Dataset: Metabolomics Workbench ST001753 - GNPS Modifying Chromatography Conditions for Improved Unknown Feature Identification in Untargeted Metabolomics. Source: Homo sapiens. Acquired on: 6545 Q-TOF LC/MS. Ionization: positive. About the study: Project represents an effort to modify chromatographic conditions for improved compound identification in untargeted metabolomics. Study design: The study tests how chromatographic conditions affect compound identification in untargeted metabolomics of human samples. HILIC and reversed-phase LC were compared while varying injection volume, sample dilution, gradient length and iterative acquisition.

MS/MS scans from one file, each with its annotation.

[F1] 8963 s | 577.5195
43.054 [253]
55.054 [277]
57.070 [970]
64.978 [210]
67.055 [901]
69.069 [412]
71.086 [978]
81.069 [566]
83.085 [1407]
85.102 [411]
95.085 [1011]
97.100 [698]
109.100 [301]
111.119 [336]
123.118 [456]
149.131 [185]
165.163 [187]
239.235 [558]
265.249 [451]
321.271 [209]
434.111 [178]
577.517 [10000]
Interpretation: Fragment formulas: 95.085 C7H11+, 83.085 C6H11+, 71.086 C5H11+. The ion is C37H69O4+. Confidence 1.00.

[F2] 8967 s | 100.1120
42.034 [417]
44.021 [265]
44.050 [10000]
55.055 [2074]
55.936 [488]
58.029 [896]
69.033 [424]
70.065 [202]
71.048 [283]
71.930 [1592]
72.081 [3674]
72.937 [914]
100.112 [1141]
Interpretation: Main product ions: 72.081 C4H10N+, 55.055 C4H7+, 44.050 C2H6N+. Ion C6H14N+, likely [M+H]+ of C6H13N; structure open. Confidence 0.97.
Possible structures for C6H13N [M+H]+ (probability): CC1CCCCN1 (13%); Cyclohexylamine, NC1CCCCC1 (6%); 2,5-dimethylpyrrolidine, CC1CCC(C)N1 (3%); not listed (78%)

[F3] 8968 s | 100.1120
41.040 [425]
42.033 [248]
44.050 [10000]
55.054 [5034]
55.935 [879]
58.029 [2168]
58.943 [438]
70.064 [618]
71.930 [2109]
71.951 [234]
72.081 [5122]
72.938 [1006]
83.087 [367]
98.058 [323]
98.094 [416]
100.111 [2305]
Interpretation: Ion C6H14N+, likely [M+H]+ of C6H13N; structure open. Confidence 0.97.
Possible structures for C6H13N [M+H]+ (probability): CC1CCCCN1 (13%); Cyclohexylamine, NC1CCCCC1 (6%); 2,5-dimethylpyrrolidine, CC1CCC(C)N1 (3%); not listed (78%)

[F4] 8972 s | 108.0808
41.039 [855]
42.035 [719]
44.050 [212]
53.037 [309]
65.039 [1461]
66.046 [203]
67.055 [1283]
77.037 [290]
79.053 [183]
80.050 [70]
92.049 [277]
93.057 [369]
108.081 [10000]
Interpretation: Neutral losses: C2H3N (acetonitrile) to 67.055. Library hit: 2,6-Dimethylpyridine; C7H9N; [M+H]+; c1(C)cccc(C)n1.

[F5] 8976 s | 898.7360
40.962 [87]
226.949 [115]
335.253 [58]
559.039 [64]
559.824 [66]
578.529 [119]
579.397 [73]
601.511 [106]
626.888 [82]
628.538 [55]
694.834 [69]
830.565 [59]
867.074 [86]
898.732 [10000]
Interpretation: No confident match or formula.

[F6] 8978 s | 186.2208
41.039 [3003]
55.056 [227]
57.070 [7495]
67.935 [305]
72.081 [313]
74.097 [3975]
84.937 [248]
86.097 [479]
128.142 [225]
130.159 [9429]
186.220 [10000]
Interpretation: The precursor loses C4H8 (butene) to 130.159. Putatively Tributylamine (C12H27N, [M+H]+): CCCCN(CCCC)CCCC

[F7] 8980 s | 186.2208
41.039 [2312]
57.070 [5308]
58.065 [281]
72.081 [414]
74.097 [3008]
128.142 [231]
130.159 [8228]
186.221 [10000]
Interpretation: Peaks explained: 130.159 C8H20N+, 74.097 C4H12N+, 72.081 C4H10N+, 57.070 C4H9+. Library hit: Tributylamine; C12H27N; [M+H]+; CCCCN(CCCC)CCCC.

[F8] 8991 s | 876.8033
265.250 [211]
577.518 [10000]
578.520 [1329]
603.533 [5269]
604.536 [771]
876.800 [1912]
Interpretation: Peaks explained: 603.533 C39H71O4+, 577.518 C37H69O4+. Lipid: TG 52:2 (C55H102O6, [M+NH4]+).

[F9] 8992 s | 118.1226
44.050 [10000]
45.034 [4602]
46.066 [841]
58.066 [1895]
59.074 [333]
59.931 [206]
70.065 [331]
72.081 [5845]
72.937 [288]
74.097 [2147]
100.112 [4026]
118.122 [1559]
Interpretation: Fragments: 72.081 C4H10N+, 44.050 C2H6N+. [M+H]+, C6H15NO, CCN(CC)CCO, N,N-Diethylethanolamine [level 2]. Class: Organonitrogen compounds.

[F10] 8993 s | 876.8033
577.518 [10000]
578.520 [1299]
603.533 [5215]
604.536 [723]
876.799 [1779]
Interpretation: [M+NH4]+ of TG 52:2, C55H102O6 (rule-based lipid annotation).

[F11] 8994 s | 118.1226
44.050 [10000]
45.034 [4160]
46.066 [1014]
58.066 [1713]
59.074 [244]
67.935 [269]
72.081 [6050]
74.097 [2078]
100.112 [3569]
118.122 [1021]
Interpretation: Neutral losses: C4H11N (diethylamine) to 45.034. [M+H]+ of N,N-Diethylethanolamine (C6H15NO); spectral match. CCN(CC)CCO. Belongs to Organonitrogen compounds.

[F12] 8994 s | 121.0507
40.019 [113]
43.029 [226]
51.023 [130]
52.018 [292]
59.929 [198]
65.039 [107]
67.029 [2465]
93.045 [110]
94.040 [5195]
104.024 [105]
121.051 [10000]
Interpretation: Assigned ions: 94.040 C4H4N3+, 67.029 C3H3N2+. [M+H]+ of Purine (C5H4N4); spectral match. c1ncc2nc[nH]c2n1. (Imidazopyrimidines)

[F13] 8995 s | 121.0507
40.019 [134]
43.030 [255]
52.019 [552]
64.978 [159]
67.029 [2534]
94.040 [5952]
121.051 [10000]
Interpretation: Neutral losses: CHN (hydrogen cyanide) to 94.040. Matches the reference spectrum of Purine. Formula C5H4N4, ion [M+H]+, structure c1ncc2nc[nH]c2n1.

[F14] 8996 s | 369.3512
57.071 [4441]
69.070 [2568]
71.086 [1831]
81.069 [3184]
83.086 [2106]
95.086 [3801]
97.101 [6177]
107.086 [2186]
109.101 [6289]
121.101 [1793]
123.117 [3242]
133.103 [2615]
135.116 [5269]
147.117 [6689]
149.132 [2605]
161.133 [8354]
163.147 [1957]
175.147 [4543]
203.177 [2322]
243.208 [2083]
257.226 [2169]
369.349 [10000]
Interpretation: Fragment formulas: 161.133 C12H17+, 147.117 C11H15+. The ion is C27H45+. Confidence 1.00.

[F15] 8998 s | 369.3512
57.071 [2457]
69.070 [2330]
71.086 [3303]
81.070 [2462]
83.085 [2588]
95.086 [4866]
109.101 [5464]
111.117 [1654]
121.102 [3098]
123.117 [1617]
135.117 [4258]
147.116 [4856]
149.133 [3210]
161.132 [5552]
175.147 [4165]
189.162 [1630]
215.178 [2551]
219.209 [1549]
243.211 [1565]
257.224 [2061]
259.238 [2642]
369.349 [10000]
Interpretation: Assigned ions: 161.132 C12H17+, 147.116 C11H15+, 109.101 C8H13+, 95.086 C7H11+. The ion is C27H45+. Likely class: Steroids and steroid derivatives. Confidence 1.00.

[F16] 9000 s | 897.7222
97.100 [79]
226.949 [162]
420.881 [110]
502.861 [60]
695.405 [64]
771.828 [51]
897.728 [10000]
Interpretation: Not annotated.

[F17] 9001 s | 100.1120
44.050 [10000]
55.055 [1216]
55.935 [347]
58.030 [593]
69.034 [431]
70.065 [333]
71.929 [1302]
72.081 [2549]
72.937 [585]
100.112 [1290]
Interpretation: Assigned ions: 72.081 C4H10N+, 55.055 C4H7+, 44.050 C2H6N+. Ion C6H14N+, likely [M+H]+ of C6H13N; structure open. Confidence 0.97.
Possible structures for C6H13N [M+H]+ (probability): CC1CCCCN1 (13%); Cyclohexylamine, NC1CCCCC1 (6%); 2,5-dimethylpyrrolidine, CC1CCC(C)N1 (3%); not listed (78%)

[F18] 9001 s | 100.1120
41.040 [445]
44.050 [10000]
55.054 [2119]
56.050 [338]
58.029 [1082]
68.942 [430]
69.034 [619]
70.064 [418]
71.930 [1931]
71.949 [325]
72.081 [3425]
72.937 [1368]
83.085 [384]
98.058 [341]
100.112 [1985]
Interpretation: Assigned ions: 72.081 C4H10N+, 44.050 C2H6N+. Ion C6H14N+, likely [M+H]+ of C6H13N; structure open. Confidence 0.97.
Possible structures for C6H13N [M+H]+ (probability): CC1CCCCN1 (13%); Cyclohexylamine, NC1CCCCC1 (6%); 2,5-dimethylpyrrolidine, CC1CCC(C)N1 (3%); not listed (78%)

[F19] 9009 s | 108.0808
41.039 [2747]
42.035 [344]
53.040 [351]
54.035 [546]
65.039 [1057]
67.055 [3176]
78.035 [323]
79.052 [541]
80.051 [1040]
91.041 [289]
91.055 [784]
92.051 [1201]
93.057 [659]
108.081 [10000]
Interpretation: Fragment formulas: 92.051 C6H6N+, 80.051 C5H6N+, 67.055 C5H7+, 65.039 C5H5+, 42.035 C2H4N+, 41.039 C3H5+. C7H9N, [M+H]+: 2,6-Dimethylpyridine or an isomer (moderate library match). Cc1cccc(C)n1

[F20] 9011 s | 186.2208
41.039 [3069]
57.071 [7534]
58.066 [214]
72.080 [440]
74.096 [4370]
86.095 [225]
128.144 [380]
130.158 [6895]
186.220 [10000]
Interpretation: Assigned ions: 130.158 C8H20N+, 57.071 C4H9+. Level 2: Tributylamine | C12H27N | [M+H]+ | CCCCN(CCCC)CCCC
